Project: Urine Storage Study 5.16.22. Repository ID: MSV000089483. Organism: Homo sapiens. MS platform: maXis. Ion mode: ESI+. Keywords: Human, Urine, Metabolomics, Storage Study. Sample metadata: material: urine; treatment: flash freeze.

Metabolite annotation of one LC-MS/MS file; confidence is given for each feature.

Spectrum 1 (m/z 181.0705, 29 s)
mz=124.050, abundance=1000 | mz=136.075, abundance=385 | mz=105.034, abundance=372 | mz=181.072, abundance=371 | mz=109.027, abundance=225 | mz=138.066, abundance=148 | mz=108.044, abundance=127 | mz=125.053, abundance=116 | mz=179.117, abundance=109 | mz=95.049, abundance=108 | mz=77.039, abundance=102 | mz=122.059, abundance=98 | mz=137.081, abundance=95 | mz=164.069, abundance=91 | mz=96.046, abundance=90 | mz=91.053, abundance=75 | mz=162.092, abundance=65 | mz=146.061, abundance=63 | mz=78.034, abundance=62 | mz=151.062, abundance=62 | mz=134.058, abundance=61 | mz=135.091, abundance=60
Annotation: Likely formula C7H8N4O2 ([M+H]+, ion C7H9N4O2+). Confidence 0.94.
Chance of each structure for C7H8N4O2 [M+H]+: Theophylline, Cn1c(=O)c2[nH]cnc2n(C)c1=O (0.11); Paraxanthine, Cn1c(O)nc2ncn(C)c2c1=O (0.07); none of these (0.82)
Fragment ions: 78.034 = C5H4N+; 108.044 = C6H6NO+ (CH3N3O lost); 124.050 = C5H6N3O+ (C2H3NO lost); 138.066 = C6H8N3O+ (HNCO lost); 181.072 = C7H9N4O2+ (precursor)

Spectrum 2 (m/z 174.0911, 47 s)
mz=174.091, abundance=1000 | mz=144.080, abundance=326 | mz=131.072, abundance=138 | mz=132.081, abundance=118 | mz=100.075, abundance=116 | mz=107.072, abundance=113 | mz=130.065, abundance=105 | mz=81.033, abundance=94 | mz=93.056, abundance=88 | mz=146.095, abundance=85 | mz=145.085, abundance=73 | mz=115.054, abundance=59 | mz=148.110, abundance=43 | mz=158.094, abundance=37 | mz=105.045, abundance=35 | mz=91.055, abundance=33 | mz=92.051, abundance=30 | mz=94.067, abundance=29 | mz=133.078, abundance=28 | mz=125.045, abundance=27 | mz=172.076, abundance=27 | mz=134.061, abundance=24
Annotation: Composition C11H12NO+; not identified further. Confidence 0.99.
Chance of each structure: C[n+]1cccc(Cc2ccco2)c1 as [M]+ (in silico) (0.06); 5-(furan-2-ylmethyl)-2-methylpyridine, Cc1ccc(Cc2ccco2)cn1 as [M+H]+ (0.04); none of these (0.90)
Fragment ions: 81.033 = C5H5O+ (C6H7N lost); 91.055 = C7H7+ (C4H5NO lost); 93.056 = C6H7N+•; 107.072 = C7H9N+•; 115.054 = C9H7+ (C2H5NO lost); 130.065 = C9H8N+ (C2H4O lost); 131.072 = C9H9N+•; 132.081 = C9H10N+ (C2H2O lost); 144.080 = C10H10N+ (CH2O lost); 146.095 = C10H12N+ (CO lost); 174.091 = C11H12NO+ (precursor)

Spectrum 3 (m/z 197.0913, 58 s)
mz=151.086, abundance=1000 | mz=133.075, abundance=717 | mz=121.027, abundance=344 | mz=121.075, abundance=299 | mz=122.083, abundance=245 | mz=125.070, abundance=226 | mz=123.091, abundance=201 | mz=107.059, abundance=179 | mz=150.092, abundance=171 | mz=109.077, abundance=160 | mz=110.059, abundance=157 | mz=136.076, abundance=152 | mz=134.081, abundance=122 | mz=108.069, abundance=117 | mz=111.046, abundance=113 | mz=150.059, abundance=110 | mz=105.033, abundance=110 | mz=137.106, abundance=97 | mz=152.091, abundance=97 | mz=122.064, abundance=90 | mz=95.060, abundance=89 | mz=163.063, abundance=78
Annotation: Ion formula probably C9H13N2O3+. Confidence 0.70.
Fragment ions: 95.060 = C5H7N2+; 105.033 = C7H5O+ (C2H8N2O2 lost); 107.059 = C6H7N2+ (C3H6O3 lost); 108.069 = C6H8N2+•; 110.059 = C6H8NO+ (C3H5NO2 lost); 121.027 = C7H5O2+ (C2H8N2O lost); 121.075 = C7H9N2+ (C2H4O3 lost); 122.083 = C7H10N2+•; 123.091 = C7H11N2+ (C2H2O3 lost); 125.070 = C6H9N2O+ (C3H4O2 lost); 133.075 = C8H9N2+ (CH2O2 + H2O lost); 136.076 = C8H10NO+ (CH3NO2 lost); 151.086 = C8H11N2O+ (CH2O2 lost)

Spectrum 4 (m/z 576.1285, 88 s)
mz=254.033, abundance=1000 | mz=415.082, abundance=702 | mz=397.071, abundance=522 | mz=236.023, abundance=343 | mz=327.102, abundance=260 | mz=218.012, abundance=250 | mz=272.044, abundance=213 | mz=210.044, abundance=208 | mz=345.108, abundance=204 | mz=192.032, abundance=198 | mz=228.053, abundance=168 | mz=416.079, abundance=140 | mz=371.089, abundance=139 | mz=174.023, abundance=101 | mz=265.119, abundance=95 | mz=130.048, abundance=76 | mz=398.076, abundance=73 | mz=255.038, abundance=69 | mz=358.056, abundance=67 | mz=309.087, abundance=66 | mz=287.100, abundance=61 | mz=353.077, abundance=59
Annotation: Not annotated.

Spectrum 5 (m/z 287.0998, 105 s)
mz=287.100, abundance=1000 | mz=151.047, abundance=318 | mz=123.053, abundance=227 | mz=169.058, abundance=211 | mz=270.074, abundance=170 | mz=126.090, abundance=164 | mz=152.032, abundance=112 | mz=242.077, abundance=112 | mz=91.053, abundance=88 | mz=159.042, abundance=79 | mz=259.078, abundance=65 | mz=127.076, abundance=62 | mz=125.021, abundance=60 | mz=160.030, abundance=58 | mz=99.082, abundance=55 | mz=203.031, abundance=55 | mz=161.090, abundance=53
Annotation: Phenylacetylglutamine, NC(=O)CCC(NC(=O)Cc1ccccc1)C(=O)O; C13H16N2O4, [M+Na]+. No standard was run. Class: Carboxylic acids and derivatives. Confidence 0.91.
Chance of each structure for C13H16N2O4 [M+Na]+: Phenylacetylglutamine, NC(=O)CCC(NC(=O)Cc1ccccc1)C(=O)O (0.91); none of these (0.09)
Fragment ions: 91.053 = C7H7+ benzyl/tropylium; 123.053 = C4H8N2NaO+; 125.021 = C4H6NaO3+; 126.090 = C7H12NO+; 151.047 = C5H8N2NaO2+; 152.032 = C5H7NNaO3+; 169.058 = C5H10N2NaO3+; 203.031 = C9H8NaO4+ (C4H8N2 lost); 242.077 = C12H13NNaO3+ (CH3NO lost); 270.074 = C13H13NNaO4+ (NH3 lost); 287.100 = C13H16N2NaO4+ (precursor)

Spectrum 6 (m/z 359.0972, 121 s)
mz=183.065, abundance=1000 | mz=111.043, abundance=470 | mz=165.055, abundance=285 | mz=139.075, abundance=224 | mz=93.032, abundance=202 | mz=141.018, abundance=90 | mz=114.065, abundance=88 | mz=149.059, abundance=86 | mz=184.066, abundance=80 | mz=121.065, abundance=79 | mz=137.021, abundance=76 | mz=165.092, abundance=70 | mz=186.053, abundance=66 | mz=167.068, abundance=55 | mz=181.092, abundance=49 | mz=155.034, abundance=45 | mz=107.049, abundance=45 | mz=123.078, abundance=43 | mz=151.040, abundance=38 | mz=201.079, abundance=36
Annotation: Likely formula C15H18O10 ([M+H]+, ion C15H19O10+). Class: Tannins. Confidence 0.99.
Fragment ions: 93.032 = C6H5O+; 107.049 = C7H7O+; 111.043 = C6H7O2+; 121.065 = C8H9O+; 139.075 = C8H11O2+; 141.018 = C6H5O4+; 149.059 = C9H9O2+; 155.034 = C7H7O4+; 165.055 = C9H9O3+; 183.065 = C9H11O4+

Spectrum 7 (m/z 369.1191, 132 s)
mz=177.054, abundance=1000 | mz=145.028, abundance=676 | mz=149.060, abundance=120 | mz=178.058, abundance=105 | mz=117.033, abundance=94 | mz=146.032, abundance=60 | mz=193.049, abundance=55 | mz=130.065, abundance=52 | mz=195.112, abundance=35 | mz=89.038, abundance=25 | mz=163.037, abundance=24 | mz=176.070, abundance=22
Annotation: [M+H]+ of C17H20O9: 3-O-Feruloylquinic acid, COc1cc(C=CC(=O)OC2CC(O)(C(=O)O)CC(O)C2O)ccc1O, or an isomer much like it. Class: Organooxygen compounds. Confidence 0.95.
Chance of each structure for C17H20O9 [M+H]+: 3-O-Feruloylquinic acid, COc1cc(C=CC(=O)OC2CC(O)(C(=O)O)CC(O)C2O)ccc1O (0.34); COc1ccc(C=CC(=O)OC2CC(O)(C(=O)O)CC(O)C2O)cc1O (0.08); 4-Feruloylquinic acid, COc1cc(C=CC(=O)OC2C(O)CC(O)(C(=O)O)CC2O)ccc1O (0.04); none of these (0.54)
Fragment ions: 117.033 = C8H5O+; 145.028 = C9H5O2+; 149.060 = C9H9O2+; 177.054 = C10H9O3+; 193.049 = C10H9O4+

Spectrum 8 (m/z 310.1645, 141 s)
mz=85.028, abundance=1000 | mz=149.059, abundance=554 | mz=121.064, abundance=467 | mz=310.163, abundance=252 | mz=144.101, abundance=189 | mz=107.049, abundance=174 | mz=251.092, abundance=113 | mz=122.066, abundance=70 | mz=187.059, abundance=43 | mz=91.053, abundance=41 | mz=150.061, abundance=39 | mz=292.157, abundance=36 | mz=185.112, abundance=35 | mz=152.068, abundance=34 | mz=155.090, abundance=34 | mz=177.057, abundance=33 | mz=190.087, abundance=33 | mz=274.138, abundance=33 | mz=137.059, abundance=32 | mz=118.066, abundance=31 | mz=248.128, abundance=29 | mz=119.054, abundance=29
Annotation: Composition C16H24NO5+; not identified further. Confidence 0.94.
Fragment ions: 85.028 = C4H5O2+; 91.053 = C7H7+; 107.049 = C7H7O+; 121.064 = C8H9O+; 144.101 = C7H14NO2+; 149.059 = C9H9O2+; 187.059 = C8H11O5+; 251.092 = C13H15O5+ (C3H9N lost); 310.163 = C16H24NO5+ (precursor)

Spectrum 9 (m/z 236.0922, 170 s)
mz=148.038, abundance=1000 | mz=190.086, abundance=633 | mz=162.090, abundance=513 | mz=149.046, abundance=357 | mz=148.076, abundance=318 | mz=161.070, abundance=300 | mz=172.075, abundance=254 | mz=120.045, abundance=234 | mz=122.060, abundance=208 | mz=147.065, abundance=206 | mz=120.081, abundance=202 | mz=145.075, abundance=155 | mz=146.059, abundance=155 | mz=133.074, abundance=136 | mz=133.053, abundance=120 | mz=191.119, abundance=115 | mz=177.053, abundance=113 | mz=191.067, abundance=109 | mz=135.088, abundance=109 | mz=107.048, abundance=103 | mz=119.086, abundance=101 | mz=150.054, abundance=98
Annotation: Likely formula C12H13NO4 ([M+H]+, ion C12H14NO4+). Confidence 0.91.
Fragment ions: 107.048 = C7H7O+; 119.086 = C9H11+; 120.081 = C8H10N+; 122.060 = C7H8NO+; 146.059 = C9H8NO+ (C3H6O3 lost); 147.065 = C6H11O4+ (C6H3N lost); 148.038 = C8H6NO2+ (C4H8O2 lost); 148.076 = C9H10NO+ (C3H4O3 lost); 149.046 = C8H7NO2+•; 150.054 = C8H8NO2+ (C4H6O2 lost); 162.090 = C10H12NO+ (C2H2O3 lost); 172.075 = C11H10NO+ (CH2O2 + H2O lost); 177.053 = C10H9O3+ (C2H5NO lost); 190.086 = C11H12NO2+ (CH2O2 lost)

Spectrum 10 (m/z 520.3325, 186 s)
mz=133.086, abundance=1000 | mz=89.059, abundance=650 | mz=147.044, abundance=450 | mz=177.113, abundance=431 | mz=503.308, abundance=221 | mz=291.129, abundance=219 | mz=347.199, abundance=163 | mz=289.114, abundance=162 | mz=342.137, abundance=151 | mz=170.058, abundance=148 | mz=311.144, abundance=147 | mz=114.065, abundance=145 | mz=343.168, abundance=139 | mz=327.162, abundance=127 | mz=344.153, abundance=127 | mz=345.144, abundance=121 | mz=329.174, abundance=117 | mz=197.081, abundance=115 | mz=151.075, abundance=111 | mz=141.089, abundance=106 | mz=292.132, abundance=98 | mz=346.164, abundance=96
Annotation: Composition C22H50NO12+; not identified further. Class: Organooxygen compounds. Confidence 0.95.
Fragment ions: 89.059 = C4H9O2+; 133.086 = C6H13O3+; 147.044 = C9H7O2+; 151.075 = C9H11O2+; 170.058 = C11H8NO+; 177.113 = C11H15NO+•

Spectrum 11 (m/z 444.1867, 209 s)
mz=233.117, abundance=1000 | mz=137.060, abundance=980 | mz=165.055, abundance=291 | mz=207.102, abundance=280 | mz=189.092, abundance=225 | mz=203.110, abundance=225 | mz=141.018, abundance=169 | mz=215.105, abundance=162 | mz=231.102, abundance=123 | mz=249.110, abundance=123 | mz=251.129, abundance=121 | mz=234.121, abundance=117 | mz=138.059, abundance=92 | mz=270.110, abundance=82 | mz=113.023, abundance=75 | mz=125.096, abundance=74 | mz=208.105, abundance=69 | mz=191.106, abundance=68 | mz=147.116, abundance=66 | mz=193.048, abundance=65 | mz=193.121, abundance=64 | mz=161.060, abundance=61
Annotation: Likely formula C20H26O10 ([M+NH4]+, ion C20H30NO10+). Class: Organooxygen compounds. Confidence 0.92.
Chance of each structure for C20H26O10 [M+NH4]+: delta-CEHC glucuronide, Cc1cc(OC2OC(C(=O)O)C(O)C(O)C2O)cc2c1OC(C)(CCC(=O)O)CC2 (0.13); none of these (0.87)
Fragment ions: 113.023 = C5H5O3+; 125.096 = C8H13O+; 137.060 = C8H9O2+; 141.018 = C6H5O4+; 147.116 = C11H15+; 161.060 = C10H9O2+; 165.055 = C9H9O3+; 191.106 = C12H15O2+; 193.121 = C12H17O2+; 215.105 = C14H15O2+; 233.117 = C14H17O3+; 249.110 = C14H17O4+; 251.129 = C17H17NO+•

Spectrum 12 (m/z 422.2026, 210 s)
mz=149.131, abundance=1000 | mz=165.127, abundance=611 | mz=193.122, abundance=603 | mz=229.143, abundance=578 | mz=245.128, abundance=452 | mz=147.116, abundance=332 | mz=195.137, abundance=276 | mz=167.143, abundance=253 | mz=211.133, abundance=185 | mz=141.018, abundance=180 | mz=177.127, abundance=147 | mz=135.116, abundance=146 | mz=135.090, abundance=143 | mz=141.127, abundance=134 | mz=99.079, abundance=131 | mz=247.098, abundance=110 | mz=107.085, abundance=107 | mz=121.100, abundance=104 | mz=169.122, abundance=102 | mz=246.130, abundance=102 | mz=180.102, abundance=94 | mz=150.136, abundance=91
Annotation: Likely formula C18H28O10 ([M+NH4]+, ion C18H32NO10+). Confidence 0.91.
Fragment ions: 99.079 = C6H11O+; 107.085 = C8H11+; 121.100 = C9H13+; 135.116 = C10H15+; 141.018 = C6H5O4+; 141.127 = C9H17O+; 147.116 = C11H15+; 149.131 = C11H17+; 165.127 = C11H17O+; 167.143 = C11H19O+; 169.122 = C10H17O2+; 177.127 = C12H17O+; 180.102 = C10H14NO2+; 193.122 = C12H17O2+; 195.137 = C12H19O2+; 229.143 = C12H21O4+

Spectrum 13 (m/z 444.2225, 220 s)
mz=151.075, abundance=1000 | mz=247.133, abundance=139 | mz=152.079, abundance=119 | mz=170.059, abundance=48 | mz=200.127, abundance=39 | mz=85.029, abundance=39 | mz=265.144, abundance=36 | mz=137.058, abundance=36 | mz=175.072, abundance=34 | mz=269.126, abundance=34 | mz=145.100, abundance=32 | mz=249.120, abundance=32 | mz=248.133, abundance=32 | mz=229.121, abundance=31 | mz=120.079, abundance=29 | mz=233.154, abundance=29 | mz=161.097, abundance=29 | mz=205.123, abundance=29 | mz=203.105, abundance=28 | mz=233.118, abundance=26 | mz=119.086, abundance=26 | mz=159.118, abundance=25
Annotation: Likely formula C21H30O9 ([M+NH4]+, ion C21H34NO9+). Confidence 0.93.
Chance of each structure for C21H30O9 [M+NH4]+: gamma-CEHC Glc, Cc1c(OC2OC(CO)C(O)C(O)C2O)cc2c(c1C)OC(C)(CCC(=O)O)CC2 (0.37); none of these (0.63)
Fragment ions: 151.075 = C9H11O2+; 170.059 = C11H8NO+; 247.133 = C15H19O3+

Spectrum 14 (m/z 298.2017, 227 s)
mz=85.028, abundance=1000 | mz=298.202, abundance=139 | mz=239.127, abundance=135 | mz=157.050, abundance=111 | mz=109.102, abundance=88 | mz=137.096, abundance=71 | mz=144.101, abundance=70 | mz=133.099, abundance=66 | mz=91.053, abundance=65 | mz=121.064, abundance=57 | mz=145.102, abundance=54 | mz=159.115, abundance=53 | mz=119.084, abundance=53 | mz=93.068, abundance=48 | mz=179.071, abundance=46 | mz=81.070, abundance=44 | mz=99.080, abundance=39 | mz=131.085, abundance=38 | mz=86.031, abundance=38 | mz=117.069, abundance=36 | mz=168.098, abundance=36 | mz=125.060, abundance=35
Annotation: CAR 9:2, C16H27NO4, [M+H]+; acylcarnitine by its class-specific fragments. The chain is known only by its carbons and double bonds.
Fragment ions: 81.070 = C6H9+; 85.028 = C4H5O2+; 91.053 = C7H7+; 121.064 = C8H9O+; 137.096 = C9H13O+; 144.101 = C7H14NO2+; 239.127 = C13H19O4+ (C3H9N lost); 298.202 = C16H28NO4+ (precursor)

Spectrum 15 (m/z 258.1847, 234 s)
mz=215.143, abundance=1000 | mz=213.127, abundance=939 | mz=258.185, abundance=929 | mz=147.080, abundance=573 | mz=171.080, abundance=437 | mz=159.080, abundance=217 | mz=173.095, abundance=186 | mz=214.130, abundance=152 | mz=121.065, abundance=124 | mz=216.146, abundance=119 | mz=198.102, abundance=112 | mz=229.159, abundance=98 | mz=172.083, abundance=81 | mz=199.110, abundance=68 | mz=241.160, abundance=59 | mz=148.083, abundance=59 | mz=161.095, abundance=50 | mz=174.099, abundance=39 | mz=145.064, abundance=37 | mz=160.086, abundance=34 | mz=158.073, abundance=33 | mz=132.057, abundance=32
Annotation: Composition C17H24NO+; not identified further. Class: Morphinans. Confidence 1.00.
Fragment ions: 121.065 = C8H9O+; 147.080 = C10H11O+; 159.080 = C11H11O+ (C6H13N lost); 161.095 = C11H13O+ (C6H11N lost); 171.080 = C12H11O+ (C5H13N lost); 173.095 = C12H13O+ (C5H11N lost); 199.110 = C14H15O+ (C3H9N lost); 213.127 = C15H17O+ (C2H7N lost); 215.143 = C15H19O+ (C2H5N lost); 229.159 = C16H21O+ (CH3N lost); 258.185 = C17H24NO+ (precursor)

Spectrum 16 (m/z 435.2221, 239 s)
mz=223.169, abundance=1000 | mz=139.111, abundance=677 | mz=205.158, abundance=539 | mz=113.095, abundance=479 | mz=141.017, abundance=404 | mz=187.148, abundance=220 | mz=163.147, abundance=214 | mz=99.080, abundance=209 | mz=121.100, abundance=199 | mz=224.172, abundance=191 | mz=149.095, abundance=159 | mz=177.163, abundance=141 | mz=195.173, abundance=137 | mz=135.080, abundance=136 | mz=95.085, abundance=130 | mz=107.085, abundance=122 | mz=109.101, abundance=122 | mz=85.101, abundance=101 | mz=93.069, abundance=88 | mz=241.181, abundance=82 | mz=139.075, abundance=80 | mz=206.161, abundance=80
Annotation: Likely formula C20H34O10 ([M+H]+, ion C20H35O10+). Class: Fatty Acyls. Confidence 0.90.
Fragment ions: 85.101 = C6H13+; 93.069 = C7H9+; 95.085 = C7H11+; 99.080 = C6H11O+; 107.085 = C8H11+; 109.101 = C8H13+; 113.095 = C7H13O+; 121.100 = C9H13+; 135.080 = C9H11O+; 139.075 = C8H11O2+; 139.111 = C9H15O+; 141.017 = C6H5O4+; 149.095 = C10H13O+; 163.147 = C12H19+; 177.163 = C13H21+; 187.148 = C14H19+; 195.173 = C13H23O+; 205.158 = C14H21O+; 223.169 = C14H23O2+

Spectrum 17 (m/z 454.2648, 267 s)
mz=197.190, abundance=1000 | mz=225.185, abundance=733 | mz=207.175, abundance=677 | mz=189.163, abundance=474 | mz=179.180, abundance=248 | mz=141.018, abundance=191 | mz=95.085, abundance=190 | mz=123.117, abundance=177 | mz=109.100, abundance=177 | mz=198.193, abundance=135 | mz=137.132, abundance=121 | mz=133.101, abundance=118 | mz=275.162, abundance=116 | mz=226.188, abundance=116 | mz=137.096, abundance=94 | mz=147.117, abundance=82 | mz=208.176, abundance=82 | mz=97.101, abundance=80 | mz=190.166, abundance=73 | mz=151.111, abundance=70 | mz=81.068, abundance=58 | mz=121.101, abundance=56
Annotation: Likely formula C20H36O10 ([M+NH4]+, ion C20H40NO10+). Class: Fatty Acyls. Confidence 0.97.
Fragment ions: 95.085 = C7H11+; 97.101 = C7H13+; 109.100 = C8H13+; 121.101 = C9H13+; 123.117 = C9H15+; 133.101 = C10H13+; 137.096 = C9H13O+; 137.132 = C10H17+; 141.018 = C6H5O4+; 147.117 = C11H15+; 151.111 = C10H15O+; 179.180 = C13H23+; 189.163 = C14H21+; 197.190 = C13H25O+; 275.162 = C17H23O3+

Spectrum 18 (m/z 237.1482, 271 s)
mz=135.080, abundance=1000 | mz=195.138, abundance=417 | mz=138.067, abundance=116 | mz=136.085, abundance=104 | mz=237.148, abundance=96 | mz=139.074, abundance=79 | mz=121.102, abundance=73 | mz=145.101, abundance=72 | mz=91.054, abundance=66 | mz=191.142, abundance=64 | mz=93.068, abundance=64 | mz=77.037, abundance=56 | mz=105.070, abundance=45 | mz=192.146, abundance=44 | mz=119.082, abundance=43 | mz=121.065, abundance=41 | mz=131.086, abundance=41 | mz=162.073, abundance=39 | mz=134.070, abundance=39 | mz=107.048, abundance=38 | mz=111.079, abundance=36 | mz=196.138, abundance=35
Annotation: Composition C14H21O3+; not identified further. Confidence 1.00.
Fragment ions: 77.037 = C6H5+; 91.054 = C7H7+; 105.070 = C8H9+; 121.065 = C8H9O+; 131.086 = C10H11+; 135.080 = C9H11O+; 138.067 = C8H10O2+•; 139.074 = C8H11O2+ (C6H10O lost); 145.101 = C11H13+ (C3H8O3 lost); 191.142 = C13H19O+ (CH2O2 lost); 195.138 = C12H19O2+ (C2H2O lost); 237.148 = C14H21O3+ (precursor)

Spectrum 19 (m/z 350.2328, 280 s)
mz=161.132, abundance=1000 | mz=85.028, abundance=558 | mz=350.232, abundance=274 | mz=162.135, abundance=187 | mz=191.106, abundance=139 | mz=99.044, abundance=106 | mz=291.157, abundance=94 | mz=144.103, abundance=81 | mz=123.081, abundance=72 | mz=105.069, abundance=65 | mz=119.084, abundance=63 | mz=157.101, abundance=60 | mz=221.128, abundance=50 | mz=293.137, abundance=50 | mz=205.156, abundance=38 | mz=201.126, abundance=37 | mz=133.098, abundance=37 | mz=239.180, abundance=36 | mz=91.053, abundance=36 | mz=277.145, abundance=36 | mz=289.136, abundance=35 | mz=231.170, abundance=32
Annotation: Composition C20H32NO4+; not identified further. Confidence 1.00.
Fragment ions: 85.028 = C4H5O2+; 99.044 = C5H7O2+; 105.069 = C8H9+; 119.084 = C9H11+; 123.081 = C8H11O+; 157.101 = C12H13+; 161.132 = C12H17+; 191.106 = C12H15O2+; 291.157 = C17H23O4+ (C3H9N lost); 350.232 = C20H32NO4+ (precursor)

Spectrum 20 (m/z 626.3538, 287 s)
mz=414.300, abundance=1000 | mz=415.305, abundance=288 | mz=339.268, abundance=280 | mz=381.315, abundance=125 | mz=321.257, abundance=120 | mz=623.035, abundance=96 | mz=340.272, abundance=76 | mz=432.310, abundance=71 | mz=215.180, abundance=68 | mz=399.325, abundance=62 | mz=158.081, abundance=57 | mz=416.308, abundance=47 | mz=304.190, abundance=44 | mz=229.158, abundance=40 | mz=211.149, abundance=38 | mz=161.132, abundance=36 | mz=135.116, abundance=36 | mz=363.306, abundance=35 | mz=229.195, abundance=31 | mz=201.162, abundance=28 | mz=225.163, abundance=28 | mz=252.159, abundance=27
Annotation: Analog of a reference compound (CC(CCC(=O)O)C1CCC2C3CCC4CC(OC5OC(C(=O)O)C(O)C(O)C5O)CCC4(C)C3CC(O)C12C); mass difference +57.0215, +C2H3NO. That gives C32H51NO11 ([M+H]+). The link is tentative.
Fragment ions: 135.116 = C10H15+; 161.132 = C12H17+; 215.180 = C16H23+; 229.158 = C16H21O+; 229.195 = C17H25+; 252.159 = C14H22NO3+; 304.190 = C18H26NO3+; 321.257 = C24H33+; 339.268 = C24H35O+; 414.300 = C26H40NO3+

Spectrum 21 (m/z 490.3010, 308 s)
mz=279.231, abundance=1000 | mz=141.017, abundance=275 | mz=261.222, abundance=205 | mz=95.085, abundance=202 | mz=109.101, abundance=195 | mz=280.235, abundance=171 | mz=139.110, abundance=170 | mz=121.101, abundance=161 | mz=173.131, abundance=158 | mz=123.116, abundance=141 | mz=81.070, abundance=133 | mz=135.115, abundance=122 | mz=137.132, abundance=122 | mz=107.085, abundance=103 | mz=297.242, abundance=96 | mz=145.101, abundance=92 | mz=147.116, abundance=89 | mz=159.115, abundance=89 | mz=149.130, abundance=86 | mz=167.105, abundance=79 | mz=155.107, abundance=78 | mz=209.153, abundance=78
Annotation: Likely formula C24H40O9 ([M+NH4]+, ion C24H44NO9+). Class: Fatty Acyls. Confidence 0.98.
Fragment ions: 81.070 = C6H9+; 95.085 = C7H11+; 107.085 = C8H11+; 109.101 = C8H13+; 121.101 = C9H13+; 123.116 = C9H15+; 135.115 = C10H15+; 137.132 = C10H17+; 139.110 = C9H15O+; 141.017 = C6H5O4+; 145.101 = C11H13+; 147.116 = C11H15+; 159.115 = C12H15+; 167.105 = C10H15O2+; 173.131 = C13H17+; 209.153 = C13H21O2+; 279.231 = C18H31O2+; 297.242 = C18H33O3+

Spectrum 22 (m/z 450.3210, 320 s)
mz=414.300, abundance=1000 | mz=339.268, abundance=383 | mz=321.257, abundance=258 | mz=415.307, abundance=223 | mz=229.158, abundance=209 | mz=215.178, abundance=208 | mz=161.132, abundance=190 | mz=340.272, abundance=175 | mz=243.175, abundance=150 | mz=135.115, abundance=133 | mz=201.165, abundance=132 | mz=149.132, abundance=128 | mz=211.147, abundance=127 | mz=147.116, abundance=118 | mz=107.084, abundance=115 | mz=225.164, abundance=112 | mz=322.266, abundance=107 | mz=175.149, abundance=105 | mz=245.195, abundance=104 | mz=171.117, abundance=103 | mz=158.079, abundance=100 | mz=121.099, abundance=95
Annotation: Tentative: glycodeoxycholic acid (C26H43NO5, [M+H]+), CC(CCC(=O)NCC(=O)O)C1CCC2C3CCC4CC(O)CCC4(C)C3CC(O)C12C, or a close isomer. Class: Steroids and steroid derivatives.
Fragment ions: 135.115 = C10H15+; 147.116 = C11H15+; 149.132 = C11H17+; 161.132 = C12H17+; 211.147 = C16H19+; 215.178 = C16H23+; 225.164 = C17H21+; 229.158 = C16H21O+; 321.257 = C24H33+; 339.268 = C24H35O+; 414.300 = C26H40NO3+ (2 H2O lost); 415.307 = C26H41NO3+•

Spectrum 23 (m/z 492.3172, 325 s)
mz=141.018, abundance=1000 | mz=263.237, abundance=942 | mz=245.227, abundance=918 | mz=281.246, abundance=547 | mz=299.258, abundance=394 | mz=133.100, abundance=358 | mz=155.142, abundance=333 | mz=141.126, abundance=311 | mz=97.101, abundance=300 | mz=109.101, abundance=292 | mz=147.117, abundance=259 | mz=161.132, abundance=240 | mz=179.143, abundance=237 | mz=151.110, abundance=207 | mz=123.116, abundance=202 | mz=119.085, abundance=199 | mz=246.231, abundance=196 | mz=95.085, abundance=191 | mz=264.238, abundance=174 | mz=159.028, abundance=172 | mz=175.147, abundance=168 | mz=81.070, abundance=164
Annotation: Likely formula C24H42O9 ([M+NH4]+, ion C24H46NO9+). Class: Fatty Acyls. Confidence 0.92.
Chance of each structure for C24H42O9 [M+NH4]+: CCCCCCC(CC=CCCCCCCCC(=O)O)OC1OC(C(=O)O)C(O)C(O)C1O (in silico) (0.08); CCCCCCCCC=CC(CCCCCCC(=O)O)OC1OC(C(=O)O)C(O)C(O)C1O (in silico) (0.03); none of these (0.89)
Fragment ions: 81.070 = C6H9+; 95.085 = C7H11+; 97.101 = C7H13+; 109.101 = C8H13+; 119.085 = C9H11+; 123.116 = C9H15+; 133.100 = C10H13+; 141.018 = C6H5O4+; 141.126 = C9H17O+; 147.117 = C11H15+; 151.110 = C10H15O+; 155.142 = C10H19O+; 159.028 = C6H7O5+; 161.132 = C12H17+; 175.147 = C13H19+; 179.143 = C12H19O+; 263.237 = C18H31O+; 281.246 = C18H33O2+; 299.258 = C18H35O3+

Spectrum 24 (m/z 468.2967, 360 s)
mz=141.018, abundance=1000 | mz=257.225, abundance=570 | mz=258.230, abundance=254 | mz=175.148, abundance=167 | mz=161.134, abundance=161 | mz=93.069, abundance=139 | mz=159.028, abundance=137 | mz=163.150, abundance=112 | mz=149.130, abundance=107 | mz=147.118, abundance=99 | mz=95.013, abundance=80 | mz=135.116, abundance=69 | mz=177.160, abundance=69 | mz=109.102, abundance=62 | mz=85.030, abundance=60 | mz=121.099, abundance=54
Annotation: Likely formula C25H38O7 ([M+NH4]+, ion C25H42NO7+). Confidence 0.91.
Chance of each structure for C25H38O7 [M+NH4]+: CC12C=CCC1C1CCC3CC(OC4OC(C(=O)O)C(O)C(O)C4O)CCC3(C)C1CC2 (0.25); none of these (0.75)
Fragment ions: 93.069 = C7H9+; 95.013 = C5H3O2+; 135.116 = C10H15+; 141.018 = C6H5O4+; 159.028 = C6H7O5+; 175.148 = C13H19+; 257.225 = C19H29+

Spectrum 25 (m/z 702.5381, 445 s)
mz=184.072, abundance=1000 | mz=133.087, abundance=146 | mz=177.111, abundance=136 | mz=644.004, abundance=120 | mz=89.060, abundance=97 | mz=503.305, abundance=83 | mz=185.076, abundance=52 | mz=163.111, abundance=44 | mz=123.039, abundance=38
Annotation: Level 4: C39H77NO7P+.
Fragment ions: 163.111 = C11H15O+; 184.072 = C5H15NO4P+

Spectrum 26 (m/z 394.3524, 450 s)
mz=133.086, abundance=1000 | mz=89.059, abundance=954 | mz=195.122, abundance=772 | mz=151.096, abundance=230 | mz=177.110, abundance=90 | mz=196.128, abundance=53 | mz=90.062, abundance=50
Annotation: Likely formula C21H44O5 ([M+NH4]+, ion C21H48NO5+). Class: Organooxygen compounds. Confidence 0.98.
Chance of each structure for C21H44O5 [M+NH4]+: 2-[2-[2-(2-tridecoxyethoxy)ethoxy]ethoxy]ethanol, CCCCCCCCCCCCCOCCOCCOCCOCCO (0.13); 2-[2-[2-(2-tridecan-7-yloxyethoxy)ethoxy]ethoxy]ethanol, CCCCCCC(CCCCCC)OCCOCCOCCOCCO (0.06); CCCCCCCCCCCC(C)OCCOCCOCCOCCO (in silico) (0.04); none of these (0.77)
Fragment ions: 151.096 = C6H15O4+; 195.122 = C8H19O5+
